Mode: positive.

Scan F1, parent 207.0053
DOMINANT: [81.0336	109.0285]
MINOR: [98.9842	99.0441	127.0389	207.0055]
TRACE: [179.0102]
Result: Composition C6H8O6P+; not identified further. RT = 4.2 min.
Peak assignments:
  81.0336: C5H5O+ (loss of CH3O5P)
  98.9842: H4O4P+ (loss of C6H4O2)
  99.0441: C5H7O2+ (loss of CHO4P)
  109.0285: C6H5O2+ (loss of H3PO4)
  127.0389: C6H7O3+ (loss of HPO3)
  207.0055: C6H8O6P+ precursor

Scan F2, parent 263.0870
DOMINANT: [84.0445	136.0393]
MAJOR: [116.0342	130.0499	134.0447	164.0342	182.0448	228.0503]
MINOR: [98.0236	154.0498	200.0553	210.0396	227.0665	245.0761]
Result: Ion C9H15N2O7+, likely [M+H]+ of C9H14N2O7; structure open. RT = 3.3 min.
Possible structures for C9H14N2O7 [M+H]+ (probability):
  NC(=O)CCC(NC(=O)C(O)CC(=O)O)C(=O)O (in silico), p=0.16
  NC(CCC(=O)O)C(=O)NC(CC(=O)O)C(=O)O, p=0.07
  none of these, p=0.77
Peak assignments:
  84.0445: C4H6NO+ (loss of C5H9NO6)
  98.0236: C4H4NO2+ (loss of C5H11NO5)
  116.0342: C4H6NO3+ (loss of C5H9NO4)
  130.0499: C5H8NO3+ (loss of C4H7NO4)
  134.0447: C4H8NO4+ (loss of C5H7NO3)
  136.0393: C7H6NO2+ (loss of C2H9NO5)
  154.0498: C7H8NO3+ (loss of C2H7NO4)
  164.0342: C8H6NO3+ (loss of CH9NO4)
  182.0448: C8H8NO4+ (loss of CH7NO3)
  200.0553: C8H10NO5+ (loss of CH5NO2)
  210.0396: C9H8NO5+ (loss of 2 H2O + NH3)
  227.0665: C9H11N2O5+ (loss of 2 H2O)
  228.0503: C9H10NO6+ (loss of H2O + NH3)
  245.0761: C9H13N2O6+ (loss of H2O)

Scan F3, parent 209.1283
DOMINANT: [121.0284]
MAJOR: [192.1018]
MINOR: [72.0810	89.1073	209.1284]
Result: Composition C11H17N2O2+; not identified further. RT = 3.2 min.
Peak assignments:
  72.0810: C4H10N+ (loss of C7H7NO2)
  89.1073: C4H13N2+ (loss of C7H4O2)
  121.0284: C7H5O2+ (loss of C4H12N2)
  192.1018: C11H14NO2+ (loss of NH3)
  209.1284: C11H17N2O2+ precursor

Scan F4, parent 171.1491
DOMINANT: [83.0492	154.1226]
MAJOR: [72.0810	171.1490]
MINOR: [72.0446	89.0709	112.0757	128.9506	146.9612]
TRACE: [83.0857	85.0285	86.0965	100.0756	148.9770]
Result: Ion C9H19N2O+, likely [M+H]+ of C9H18N2O; structure open. RT = 3.3 min.
Possible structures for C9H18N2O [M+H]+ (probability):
  N-(4-aminobutyl)-3-methylbut-2-enamide, CC(C)=CC(=O)NCCCCN, p=0.36
  N-(4-aminobutyl)-2-methylbut-2-enamide, CC=C(C)C(=O)NCCCCN, p=0.12
  none of these, p=0.52
Peak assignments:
  72.0446: C3H6NO+ (loss of C6H13N)
  72.0810: C4H10N+ (loss of C5H9NO)
  83.0492: C5H7O+ (loss of C4H12N2)
  89.0709: C3H9N2O+ (loss of C6H10)
  112.0757: C6H10NO+ (loss of C3H9N)
  154.1226: C9H16NO+ (loss of NH3)
  171.1490: C9H19N2O+ precursor

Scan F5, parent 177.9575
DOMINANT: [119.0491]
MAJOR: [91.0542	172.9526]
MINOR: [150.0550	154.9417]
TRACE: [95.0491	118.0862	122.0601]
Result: No annotation. RT = 4.4 min

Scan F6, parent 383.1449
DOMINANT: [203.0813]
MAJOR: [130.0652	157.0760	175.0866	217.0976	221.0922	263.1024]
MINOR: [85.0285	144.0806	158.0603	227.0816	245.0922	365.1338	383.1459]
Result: Ion C17H23N2O8+, likely [M+H]+ of C17H22N2O8; structure open. RT = 3.5 min.
Peak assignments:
  85.0285: C4H5O2+
  130.0652: C9H8N+
  144.0806: C10H10N+
  157.0760: C10H9N2+
  158.0603: C10H8NO+
  175.0866: C10H11N2O+
  203.0813: C11H11N2O2+ (loss of C6H12O6)
  217.0976: C12H13N2O2+ (loss of C5H10O6)
  221.0922: C11H13N2O3+ (loss of C6H10O5)
  245.0922: C13H13N2O3+ (loss of C4H10O5)
  263.1024: C13H15N2O4+ (loss of C4H8O4)
  365.1338: C17H21N2O7+ (loss of H2O)
  383.1459: C17H23N2O8+ precursor

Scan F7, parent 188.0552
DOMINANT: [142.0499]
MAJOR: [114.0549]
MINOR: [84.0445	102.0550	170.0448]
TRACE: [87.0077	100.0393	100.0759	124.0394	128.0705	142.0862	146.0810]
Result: Composition C7H10NO5+; not identified further. RT = 4.3 min.
Possible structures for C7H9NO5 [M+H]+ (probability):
  Macpca, O=C(O)CC(=O)NC1(C(=O)O)CC1, p=0.22
  none of these, p=0.78
Peak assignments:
  84.0445: C4H6NO+ (loss of C3H4O4)
  102.0550: C4H8NO2+ (loss of C3H2O3)
  114.0549: C5H8NO2+ (loss of C2H2O3)
  124.0394: C6H6NO2+ (loss of CH2O2 + H2O)
  142.0499: C6H8NO3+ (loss of CH2O2)
  170.0448: C7H8NO4+ (loss of H2O)

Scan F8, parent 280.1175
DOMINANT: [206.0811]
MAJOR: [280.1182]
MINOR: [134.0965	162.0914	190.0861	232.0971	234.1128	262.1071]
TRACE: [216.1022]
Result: Composition C14H18NO5+; not identified further. RT = 4.8 min.
Peak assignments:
  134.0965: C9H12N+ (loss of C5H6O5)
  162.0914: C10H12NO+ (loss of C4H6O4)
  190.0861: C11H12NO2+ (loss of C3H6O3)
  206.0811: C11H12NO3+ (loss of C3H6O2)
  216.1022: C13H14NO2+ (loss of CH2O2 + H2O)
  232.0971: C13H14NO3+ (loss of CH4O2)
  234.1128: C13H16NO3+ (loss of CH2O2)
  262.1071: C14H16NO4+ (loss of H2O)
  280.1182: C14H18NO5+ precursor

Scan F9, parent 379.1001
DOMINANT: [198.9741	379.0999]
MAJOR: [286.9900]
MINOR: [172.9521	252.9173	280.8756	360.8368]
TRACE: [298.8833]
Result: No confident match or formula. RT = 4.0 min

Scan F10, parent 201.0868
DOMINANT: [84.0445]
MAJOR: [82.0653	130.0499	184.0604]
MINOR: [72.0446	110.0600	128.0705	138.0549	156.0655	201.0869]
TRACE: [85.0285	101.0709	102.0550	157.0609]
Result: Composition C8H13N2O4+; not identified further. RT = 4.4 min.
Peak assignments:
  72.0446: C3H6NO+ (loss of C5H7NO3)
  82.0653: C5H8N+ (loss of C3H5NO4)
  84.0445: C4H6NO+ (loss of C4H7NO3)
  85.0285: C4H5O2+ (loss of C4H8N2O2)
  110.0600: C6H8NO+ (loss of C2H5NO3)
  128.0705: C6H10NO2+ (loss of C2H3NO2)
  130.0499: C5H8NO3+ (loss of C3H5NO)
  138.0549: C7H8NO2+ (loss of CH5NO2)
  156.0655: C7H10NO3+ (loss of CH3NO)
  157.0609: C6H9N2O3+ (loss of C2H4O)
  184.0604: C8H10NO4+ (loss of NH3)
  201.0869: C8H13N2O4+ precursor

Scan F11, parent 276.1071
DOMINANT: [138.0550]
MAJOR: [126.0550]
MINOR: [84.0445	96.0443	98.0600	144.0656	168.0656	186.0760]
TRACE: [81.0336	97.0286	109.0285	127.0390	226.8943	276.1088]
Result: Composition C11H18NO7+; not identified further. RT = 3.7 min.
Peak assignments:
  84.0445: C4H6NO+ (loss of C7H12O6)
  96.0443: C5H6NO+ (loss of C6H12O6)
  98.0600: C5H8NO+ (loss of C6H10O6)
  126.0550: C6H8NO2+ (loss of C5H10O5)
  138.0550: C7H8NO2+ (loss of C4H10O5)
  144.0656: C6H10NO3+ (loss of C5H8O4)
  168.0656: C8H10NO3+ (loss of C3H8O4)
  186.0760: C8H12NO4+ (loss of C3H6O3)
  276.1088: C11H18NO7+ precursor

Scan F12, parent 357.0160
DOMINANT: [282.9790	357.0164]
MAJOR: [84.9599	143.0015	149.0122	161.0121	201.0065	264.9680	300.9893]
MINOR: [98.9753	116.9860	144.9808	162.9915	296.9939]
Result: No confident match or formula. RT = 4.9 min

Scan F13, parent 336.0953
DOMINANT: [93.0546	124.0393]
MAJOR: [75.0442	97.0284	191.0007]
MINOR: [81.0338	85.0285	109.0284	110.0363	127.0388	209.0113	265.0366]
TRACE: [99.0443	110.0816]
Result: Composition C9H22NO10S+; not identified further. Likely class: Glycerolipids. RT = 5.1 min.
Peak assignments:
  75.0442: C3H7O2+
  81.0338: C5H5O+
  85.0285: C4H5O2+
  93.0546: C3H9O3+
  97.0284: C5H5O2+
  109.0284: C6H5O2+
  127.0388: C6H7O3+
  191.0007: C6H7O5S+ (loss of C3H15NO5)
  209.0113: C6H9O6S+ (loss of C3H13NO4)
  265.0366: C9H13O7S+ (loss of H9NO3)

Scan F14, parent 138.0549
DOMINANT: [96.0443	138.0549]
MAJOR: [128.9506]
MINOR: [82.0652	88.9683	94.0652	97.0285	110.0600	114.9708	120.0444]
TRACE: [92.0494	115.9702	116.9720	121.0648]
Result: Composition C7H8NO2+; not identified further. RT = 4.8 min.
Possible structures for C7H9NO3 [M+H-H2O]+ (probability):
  3-(2H-oxazin-4-yl)propanoic acid, O=C(O)CCC1=CNOC=C1, p=0.06
  5-acetamidopenta-2,4-dienoic acid, CC(=O)NC=CC=CC(=O)O, p=0.05
  none of these, p=0.89
Peak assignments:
  82.0652: C5H8N+ (loss of C2O2)
  92.0494: C6H6N+ (loss of CH2O2)
  94.0652: C6H8N+ (loss of CO2)
  96.0443: C5H6NO+ (loss of C2H2O)
  97.0285: C5H5O2+ (loss of C2H3N)
  110.0600: C6H8NO+ (loss of CO)
  120.0444: C7H6NO+ (loss of H2O)
  138.0549: C7H8NO2+ precursor

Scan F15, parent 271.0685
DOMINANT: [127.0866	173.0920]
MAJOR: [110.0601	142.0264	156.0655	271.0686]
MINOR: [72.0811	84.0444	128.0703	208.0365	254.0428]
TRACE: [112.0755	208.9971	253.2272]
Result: Composition C7H16N2O7P+; not identified further. RT = 3.3 min.
Peak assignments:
  72.0811: C4H10N+ (loss of C3H6NO7P)
  84.0444: C4H6NO+ (loss of C3H10NO6P)
  110.0601: C6H8NO+ (loss of CH8NO6P)
  127.0866: C6H11N2O+ (loss of CH5O6P)
  128.0703: C6H10NO2+ (loss of CH6NO5P)
  142.0264: C2H9NO4P+ (loss of C5H7NO3)
  173.0920: C7H13N2O3+ (loss of H3PO4)
  208.0365: C6H11NO5P+ (loss of CH5NO2)
  254.0428: C7H13NO7P+ (loss of NH3)
  271.0686: C7H16N2O7P+ precursor

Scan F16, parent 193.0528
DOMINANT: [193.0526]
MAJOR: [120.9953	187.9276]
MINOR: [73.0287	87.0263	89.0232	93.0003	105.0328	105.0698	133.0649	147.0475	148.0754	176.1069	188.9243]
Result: Composition C7H13O4S+; not identified further. This ion alone may not settle the call. RT = 4.6 min.
Peak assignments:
  73.0287: C3H5O2+ (loss of C4H8O2S)
  87.0263: C4H7S+ (loss of C3H6O4)
  89.0232: C3H5O3+ (loss of C4H8OS)
  93.0003: C2H5O2S+ (loss of C5H8O2)
  105.0328: C7H5O+ (loss of H8O3S)
  120.9953: C3H5O3S+ (loss of C4H8O)
  147.0475: C6H11O2S+ (loss of CH2O2)
  193.0526: C7H13O4S+ precursor

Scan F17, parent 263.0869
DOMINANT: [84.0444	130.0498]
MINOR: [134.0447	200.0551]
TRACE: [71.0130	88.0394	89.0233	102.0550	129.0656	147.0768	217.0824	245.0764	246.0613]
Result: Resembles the [M+H]+ spectrum of .gamma.-Glutamyl-L-glutamic Acid (NC(CCC(=O)NC(CCC(=O)O)C(=O)O)C(=O)O, m/z 277.1030); the precursor differs by -CH2. Formula C9H14N2O7, [M+H]+. Suggests one CH2 fewer (demethylated form or lower homolog). The link is tentative. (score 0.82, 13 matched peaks). RT = 4.5 min.
Peak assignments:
  71.0130: C3H3O2+ (loss of C6H12N2O5)
  84.0444: C4H6NO+ (loss of C5H9NO6)
  88.0394: C3H6NO2+ (loss of C6H9NO5)
  102.0550: C4H8NO2+ (loss of C5H7NO5)
  130.0498: C5H8NO3+ (loss of C4H7NO4)
  134.0447: C4H8NO4+ (loss of C5H7NO3)
  147.0768: C5H11N2O3+ (loss of C4H4O4)
  200.0551: C8H10NO5+ (loss of CH5NO2)
  245.0764: C9H13N2O6+ (loss of H2O)
  246.0613: C9H12NO7+ (loss of NH3)

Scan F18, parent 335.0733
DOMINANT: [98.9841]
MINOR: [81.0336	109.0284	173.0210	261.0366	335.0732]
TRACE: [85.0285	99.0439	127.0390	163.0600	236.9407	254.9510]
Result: Ion C9H20O11P+, likely [M+H]+ of C9H19O11P; structure open. Likely class: Glycerophospholipids. RT = 4.1 min.
Possible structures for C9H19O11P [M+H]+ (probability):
  Glycerylphosphoinositol, O=P(O)(OCC(O)CO)OC1C(O)C(O)C(O)C(O)C1O, p=0.39
  O=P(O)(OCC(O)CO)OC1OC(CO)C(O)C(O)C1O, p=0.04
  O=P(O)(OC(CO)CO)OC1C(O)C(O)C(O)C(O)C1O (in silico), p=0.03
  none of these, p=0.54
Peak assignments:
  81.0336: C5H5O+
  98.9841: H4O4P+
  109.0284: C6H5O2+
  163.0600: C6H11O5+ (loss of C3H9O6P)
  173.0210: C3H10O6P+ (loss of C6H10O5)
  261.0366: C6H14O9P+ (loss of C3H6O2)
  335.0732: C9H20O11P+ precursor

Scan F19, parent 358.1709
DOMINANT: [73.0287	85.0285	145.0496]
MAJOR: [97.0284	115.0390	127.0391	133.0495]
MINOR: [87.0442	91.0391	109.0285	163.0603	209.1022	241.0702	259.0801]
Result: Ion C13H28NO10+, likely [M+NH4]+ of C13H24O10; structure open. Likely class: Organooxygen compounds. RT = 3.8 min.
Possible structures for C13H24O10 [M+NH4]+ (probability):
  Gaultherioside, CCOC1OC(COC2OCC(O)C(O)C2O)C(O)C(O)C1O, p=0.56
  CCOC1OCC(O)C(O)C1OC1OC(CO)C(O)C(O)C1O, p=0.04
  none of these, p=0.40
Peak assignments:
  73.0287: C3H5O2+
  85.0285: C4H5O2+
  87.0442: C4H7O2+
  91.0391: C3H7O3+
  97.0284: C5H5O2+
  109.0285: C6H5O2+
  115.0390: C5H7O3+
  127.0391: C6H7O3+
  133.0495: C5H9O4+
  145.0496: C6H9O4+
  163.0603: C6H11O5+ (loss of C7H17NO5)
  209.1022: C8H17O6+ (loss of C5H11NO4)
  241.0702: C11H13O6+ (loss of C2H15NO4)
  259.0801: C11H15O7+ (loss of C2H13NO3)

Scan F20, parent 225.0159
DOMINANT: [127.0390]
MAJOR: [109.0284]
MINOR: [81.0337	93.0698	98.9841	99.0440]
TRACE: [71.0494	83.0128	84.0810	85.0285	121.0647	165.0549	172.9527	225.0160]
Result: Composition C6H10O7P+; not identified further. RT = 4.2 min.
Possible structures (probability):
  O=P1(O)OCC2OC(O)C(O)C(O)C2O1 as [M+H-H2O]+, p=0.06
  O=C1C=CC(C(O)COP(=O)(O)O)O1 as [M+H]+, p=0.04
  O=C1COP(=O)(O)OCC(O)C(O)C1O as [M+H-H2O]+, p=0.04
  none of these, p=0.86
Peak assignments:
  81.0337: C5H5O+ (loss of CH5O6P)
  98.9841: H4O4P+ (loss of C6H6O3)
  99.0440: C5H7O2+ (loss of CH3O5P)
  109.0284: C6H5O2+ (loss of H5O5P)
  127.0390: C6H7O3+ (loss of H3PO4)
  225.0160: C6H10O7P+ precursor

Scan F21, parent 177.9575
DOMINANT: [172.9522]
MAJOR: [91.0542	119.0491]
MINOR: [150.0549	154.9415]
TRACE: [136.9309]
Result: No confident match or formula. RT = 4.2 min

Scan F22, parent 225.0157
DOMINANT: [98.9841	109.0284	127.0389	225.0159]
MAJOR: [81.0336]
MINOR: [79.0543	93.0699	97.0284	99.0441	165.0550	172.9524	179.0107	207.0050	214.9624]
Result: Composition C6H10O7P+; not identified further. RT = 4.6 min.
Possible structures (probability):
  O=P1(O)OCC2OC(O)C(O)C(O)C2O1 as [M+H-H2O]+, p=0.06
  O=C1C=CC(C(O)COP(=O)(O)O)O1 as [M+H]+, p=0.04
  O=C1COP(=O)(O)OCC(O)C(O)C1O as [M+H-H2O]+, p=0.04
  none of these, p=0.86
Peak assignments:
  79.0543: C6H7+ (loss of H3O7P)
  81.0336: C5H5O+ (loss of CH5O6P)
  97.0284: C5H5O2+ (loss of CH5O5P)
  98.9841: H4O4P+ (loss of C6H6O3)
  99.0441: C5H7O2+ (loss of CH3O5P)
  109.0284: C6H5O2+ (loss of H5O5P)
  127.0389: C6H7O3+ (loss of H3PO4)
  179.0107: C5H8O5P+ (loss of CH2O2)
  207.0050: C6H8O6P+ (loss of H2O)
  225.0159: C6H10O7P+ precursor

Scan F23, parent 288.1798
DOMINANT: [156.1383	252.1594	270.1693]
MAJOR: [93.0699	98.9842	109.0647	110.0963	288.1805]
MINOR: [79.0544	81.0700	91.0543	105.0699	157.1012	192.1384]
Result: Ion formula probably C14H26NO5+. RT = 4.9 min.
Peak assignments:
  79.0544: C6H7+
  81.0700: C6H9+
  91.0543: C7H7+ (loss of C7H19NO5)
  93.0699: C7H9+ (loss of C7H17NO5)
  105.0699: C8H9+ (loss of C6H17NO5)
  109.0647: C7H9O+ (loss of C7H17NO4)
  110.0963: C7H12N+ (loss of C7H14O5)
  156.1383: C9H18NO+ (loss of C5H8O4)
  157.1012: C12H13+ (loss of C2H13NO5)
  192.1384: C12H18NO+ (loss of C2H8O4)
  252.1594: C14H22NO3+ (loss of 2 H2O)
  270.1693: C14H24NO4+ (loss of H2O)
  288.1805: C14H26NO5+ precursor

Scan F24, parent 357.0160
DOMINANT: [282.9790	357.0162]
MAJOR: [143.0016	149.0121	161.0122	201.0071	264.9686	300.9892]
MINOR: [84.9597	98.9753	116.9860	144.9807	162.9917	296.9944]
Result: Unknown. RT = 5.1 min

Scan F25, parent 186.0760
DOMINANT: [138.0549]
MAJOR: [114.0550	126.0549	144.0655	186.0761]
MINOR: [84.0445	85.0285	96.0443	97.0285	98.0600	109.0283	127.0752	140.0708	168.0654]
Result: Composition C8H12NO4+; not identified further. RT = 2.7 min.
Peak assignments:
  84.0445: C4H6NO+ (loss of C4H6O3)
  85.0285: C4H5O2+ (loss of C4H7NO2)
  96.0443: C5H6NO+ (loss of C3H6O3)
  97.0285: C5H5O2+ (loss of C3H7NO2)
  98.0600: C5H8NO+ (loss of C3H4O3)
  109.0283: C6H5O2+ (loss of C2H7NO2)
  114.0550: C5H8NO2+ (loss of C3H4O2)
  126.0549: C6H8NO2+ (loss of C2H4O2)
  127.0752: C7H11O2+ (loss of CHNO2)
  138.0549: C7H8NO2+ (loss of CH4O2)
  140.0708: C7H10NO2+ (loss of CH2O2)
  144.0655: C6H10NO3+ (loss of C2H2O)
  168.0654: C8H10NO3+ (loss of H2O)
  186.0761: C8H12NO4+ precursor

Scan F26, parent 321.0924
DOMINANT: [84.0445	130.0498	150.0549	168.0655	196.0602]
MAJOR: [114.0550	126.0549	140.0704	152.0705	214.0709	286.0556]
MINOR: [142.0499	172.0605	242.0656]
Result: Composition C11H17N2O9+; not identified further. RT = 4.8 min.
Peak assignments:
  84.0445: C4H6NO+
  114.0550: C5H8NO2+
  126.0549: C6H8NO2+ (loss of C5H9NO7)
  130.0498: C5H8NO3+ (loss of C6H9NO6)
  140.0704: C7H10NO2+ (loss of C4H7NO7)
  142.0499: C6H8NO3+ (loss of C5H9NO6)
  150.0549: C8H8NO2+ (loss of C3H9NO7)
  152.0705: C8H10NO2+ (loss of C3H7NO7)
  168.0655: C8H10NO3+ (loss of C3H7NO6)
  172.0605: C7H10NO4+ (loss of C4H7NO5)
  196.0602: C9H10NO4+ (loss of C2H7NO5)
  214.0709: C9H12NO5+ (loss of C2H5NO4)
  242.0656: C10H12NO6+ (loss of CH5NO3)
  286.0556: C11H12NO8+ (loss of H2O + NH3)

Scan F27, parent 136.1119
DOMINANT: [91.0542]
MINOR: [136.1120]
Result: Composition C9H14N+; not identified further. RT = 3.2 min.
Peak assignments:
  91.0542: C7H7+ (loss of C2H7N)
  136.1120: C9H14N+ precursor

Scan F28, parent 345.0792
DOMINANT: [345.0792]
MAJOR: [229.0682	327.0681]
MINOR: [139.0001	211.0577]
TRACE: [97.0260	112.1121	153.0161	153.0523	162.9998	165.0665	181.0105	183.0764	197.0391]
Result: Ion C12H18NaO10+, likely [M+Na]+ of C12H18O10; structure open. RT = 2.8 min.
Possible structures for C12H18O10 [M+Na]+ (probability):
  Lepidimoic acid, CC1OC(O)C(OC2OC(C(=O)O)=CC(O)C2O)C(O)C1O, p=0.37
  CC(O)C(O)C(O)C(C=O)OC1OC(C(=O)O)=CC(O)C1O, p=0.14
  CC(O)C1OC(O)C(OC2OC(C(=O)O)=CC(O)C2O)C1O, p=0.04
  none of these, p=0.45
Peak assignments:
  139.0001: C4H4NaO4+
  153.0161: C5H6NaO4+ (loss of C7H12O6)
  153.0523: C6H10NaO3+ (loss of C6H8O7)
  211.0577: C8H12NaO5+ (loss of C4H6O5)
  229.0682: C8H14NaO6+ (loss of C4H4O4)
  327.0681: C12H16NaO9+ (loss of H2O)
  345.0792: C12H18NaO10+ precursor

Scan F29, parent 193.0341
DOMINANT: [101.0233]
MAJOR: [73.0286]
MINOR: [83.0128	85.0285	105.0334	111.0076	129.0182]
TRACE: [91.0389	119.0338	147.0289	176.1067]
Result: Ion C6H9O7+, likely [M+H]+ of C6H8O7; structure open. RT = 3.1 min.
Possible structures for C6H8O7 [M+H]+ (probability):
  Glucaro-1,4-lactone, O=C1OC(C(O)C(=O)O)C(O)C1O, p=0.30
  3-hydroxypropane-1,1,3-tricarboxylic acid, O=C(O)C(O)CC(C(=O)O)C(=O)O, p=0.06
  Isocitric acid, O=C(O)CC(C(=O)O)C(O)C(=O)O, p=0.05
  galactaro-1,5-lactone, O=C1OC(C(=O)O)C(O)C(O)C1O, p=0.05
  none of these, p=0.54
Peak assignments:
  73.0286: C3H5O2+ (loss of C3H4O5)
  83.0128: C4H3O2+ (loss of C2H6O5)
  85.0285: C4H5O2+ (loss of C2H4O5)
  101.0233: C4H5O3+ (loss of C2H4O4)
  111.0076: C5H3O3+ (loss of CH6O4)
  119.0338: C4H7O4+ (loss of C2H2O3)
  129.0182: C5H5O4+ (loss of CH2O2 + H2O)

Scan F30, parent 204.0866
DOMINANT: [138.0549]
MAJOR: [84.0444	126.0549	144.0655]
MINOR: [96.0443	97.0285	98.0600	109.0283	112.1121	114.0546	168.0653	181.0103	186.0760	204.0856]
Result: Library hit: N-acetylglucosamine; C8H15NO6; [M+H-H2O]+; CC(=O)NC1C(O)OC(CO)C(O)C1O. Could also be N-Acetyl-D-Mannosamine (CC(O)=NC(C=O)C(O)C(O)C(O)CO). RT = 4.8 min.
Peak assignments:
  84.0444: C4H6NO+ (loss of C4H8O4)
  96.0443: C5H6NO+ (loss of C3H8O4)
  97.0285: C5H5O2+ (loss of C3H9NO3)
  98.0600: C5H8NO+ (loss of C3H6O4)
  109.0283: C6H5O2+ (loss of C2H9NO3)
  114.0546: C5H8NO2+ (loss of C3H6O3)
  126.0549: C6H8NO2+ (loss of C2H6O3)
  138.0549: C7H8NO2+ (loss of CH6O3)
  144.0655: C6H10NO3+ (loss of C2H4O2)
  168.0653: C8H10NO3+ (loss of 2 H2O)
  186.0760: C8H12NO4+ (loss of H2O)
  204.0856: C8H14NO5+ precursor

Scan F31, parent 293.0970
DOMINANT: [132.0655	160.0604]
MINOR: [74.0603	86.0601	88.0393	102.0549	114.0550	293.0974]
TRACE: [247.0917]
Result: [M+H]+, C10H16N2O8, O=C(O)CN(CCN(CC(=O)O)CC(=O)O)CC(=O)O, EDTA [level 2]. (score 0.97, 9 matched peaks). RT = 4.0 min.
Peak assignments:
  74.0603: C3H8NO+
  86.0601: C4H8NO+
  88.0393: C3H6NO2+
  102.0549: C4H8NO2+ (loss of C6H9NO6)
  114.0550: C5H8NO2+ (loss of C5H9NO6)
  132.0655: C5H10NO3+ (loss of C5H7NO5)
  160.0604: C6H10NO4+ (piece *CCN(CC(=O)O)CC(=O)O)
  247.0917: C9H15N2O6+ (loss of CH2O2)
  293.0974: C10H17N2O8+ precursor

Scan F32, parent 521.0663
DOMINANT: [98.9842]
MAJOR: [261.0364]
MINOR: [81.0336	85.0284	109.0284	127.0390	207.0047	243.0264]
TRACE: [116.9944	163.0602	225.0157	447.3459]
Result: Composition C12H27O18P2+; not identified further. RT = 4.4 min.
Possible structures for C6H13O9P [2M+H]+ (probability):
  Glucose 6-phosphate, O=P(O)(O)OCC1OC(O)C(O)C(O)C1O, p=0.38
  none of these, p=0.62
Peak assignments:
  81.0336: C5H5O+
  85.0284: C4H5O2+
  98.9842: H4O4P+
  109.0284: C6H5O2+
  127.0390: C6H7O3+
  163.0602: C6H11O5+
  207.0047: C6H8O6P+
  225.0157: C6H10O7P+
  243.0264: C6H12O8P+
  261.0364: C6H14O9P+

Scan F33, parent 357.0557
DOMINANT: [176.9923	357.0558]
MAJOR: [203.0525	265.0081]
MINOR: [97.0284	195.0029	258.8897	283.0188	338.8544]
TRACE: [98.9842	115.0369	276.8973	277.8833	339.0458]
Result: Ion C9H19NaO11P+, likely [M+Na]+ of C9H19O11P; structure open. RT = 3.9 min.
Possible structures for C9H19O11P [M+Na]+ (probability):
  Glycerylphosphoinositol, O=P(O)(OCC(O)CO)OC1C(O)C(O)C(O)C(O)C1O, p=0.40
  O=P(O)(OC(CO)CO)OC1C(O)C(O)C(O)C(O)C1O (in silico), p=0.05
  O=P(O)(OCC(O)CO)OC1OC(CO)C(O)C(O)C1O, p=0.04
  none of these, p=0.51
Peak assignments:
  97.0284: C5H5O2+
  115.0369: C3H8NaO3+
  176.9923: C3H7NaO5P+ (loss of C6H12O6)
  195.0029: C3H9NaO6P+ (loss of C6H10O5)
  203.0525: C6H12NaO6+ (loss of C3H7O5P)
  265.0081: C6H11NaO8P+ (loss of C3H8O3)
  283.0188: C6H13NaO9P+ (loss of C3H6O2)
  357.0558: C9H19NaO11P+ precursor

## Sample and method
Organism or sample type: Solanum lycopersicum
MS platform: Q Exactive
Preparation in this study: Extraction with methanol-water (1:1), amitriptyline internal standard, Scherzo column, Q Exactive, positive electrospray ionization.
Extract: methanol-water (1:1)
Time: 48h
Method: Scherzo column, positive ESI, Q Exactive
Material: Seedling
Study: Tomato Endophyte Positive Mode
